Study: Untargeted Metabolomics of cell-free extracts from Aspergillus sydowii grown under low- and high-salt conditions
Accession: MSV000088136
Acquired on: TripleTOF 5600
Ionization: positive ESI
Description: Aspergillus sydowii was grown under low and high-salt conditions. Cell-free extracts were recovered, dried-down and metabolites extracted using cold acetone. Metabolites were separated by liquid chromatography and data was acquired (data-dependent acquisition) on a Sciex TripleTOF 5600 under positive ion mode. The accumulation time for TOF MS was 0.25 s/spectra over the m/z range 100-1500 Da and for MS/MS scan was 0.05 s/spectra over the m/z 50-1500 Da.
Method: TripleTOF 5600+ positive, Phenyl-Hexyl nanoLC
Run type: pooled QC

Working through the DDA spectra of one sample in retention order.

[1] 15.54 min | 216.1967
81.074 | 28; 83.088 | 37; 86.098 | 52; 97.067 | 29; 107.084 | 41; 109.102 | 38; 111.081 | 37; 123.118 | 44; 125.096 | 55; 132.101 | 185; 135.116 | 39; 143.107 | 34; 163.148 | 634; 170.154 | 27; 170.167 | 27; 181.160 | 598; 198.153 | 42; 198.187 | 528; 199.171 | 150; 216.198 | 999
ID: The ion is C12H26NO2+.
Peak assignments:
- 109.102 = C8H13+
- 111.081 = C7H11O+
- 135.116 = C10H15+ (loss of C2H11NO2)
- 143.107 = C8H15O2+ (loss of C4H11N)
- 163.148 = C12H19+ (loss of 2 H2O + NH3)
- 170.154 = C10H20NO+ (loss of C2H6O)
- 181.160 = C12H21O+ (loss of H2O + NH3)
- 198.187 = C12H24NO+ (loss of H2O)
- 216.198 = C12H26NO2+ precursor

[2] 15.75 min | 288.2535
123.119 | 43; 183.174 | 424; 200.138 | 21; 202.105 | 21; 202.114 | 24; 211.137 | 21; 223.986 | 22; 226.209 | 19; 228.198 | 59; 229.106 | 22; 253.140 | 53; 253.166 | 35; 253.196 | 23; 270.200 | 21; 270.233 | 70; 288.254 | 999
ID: The ion is C16H34NO3+.
Peak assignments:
- 183.174 = C12H23O+
- 288.254 = C16H34NO3+ precursor

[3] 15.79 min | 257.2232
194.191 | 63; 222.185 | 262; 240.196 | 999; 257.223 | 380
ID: The ion is C14H29N2O2+. Class: Fatty Acyls.
Ranked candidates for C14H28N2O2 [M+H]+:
- tetradecanediamide, NC(=O)CCCCCCCCCCCCC(N)=O 0.24
- something else 0.76
Peak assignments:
- 194.191 = C13H24N+ (loss of CH5NO2)
- 222.185 = C14H24NO+ (loss of H2O + NH3)
- 240.196 = C14H26NO2+ (loss of NH3)
- 257.223 = C14H29N2O2+ precursor

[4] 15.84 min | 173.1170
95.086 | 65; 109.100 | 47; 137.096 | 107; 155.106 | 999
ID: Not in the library, but it fragments like swainsonine (OC1CN2CCCC(O)C2C1O) offset by -0.9952 = +CH -N. Ion C9H17O3+, neutral C9H16O3. Treat the relationship as a lead only.
Peak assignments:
- 95.086 = C7H11+ (loss of C2H6O3)
- 137.096 = C9H13O+ (loss of 2 H2O)
- 155.106 = C9H15O2+ (loss of H2O)

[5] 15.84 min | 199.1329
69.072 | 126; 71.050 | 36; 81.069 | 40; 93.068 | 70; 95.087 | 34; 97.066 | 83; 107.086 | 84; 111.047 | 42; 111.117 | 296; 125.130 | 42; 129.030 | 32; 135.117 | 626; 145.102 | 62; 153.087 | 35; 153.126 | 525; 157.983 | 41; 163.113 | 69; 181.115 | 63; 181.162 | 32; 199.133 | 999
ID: The ion is C11H19O3+. This ion alone may not settle the call.
Peak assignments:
- 71.050 = C4H7O+
- 81.069 = C6H9+
- 95.087 = C7H11+
- 107.086 = C8H11+ (loss of C3H8O3)
- 111.117 = C8H15+ (loss of C3H4O3)
- 135.117 = C10H15+ (loss of CH2O2 + H2O)
- 145.102 = C11H13+ (loss of 3 H2O)
- 163.113 = C11H15O+ (loss of 2 H2O)
- 199.133 = C11H19O3+ precursor
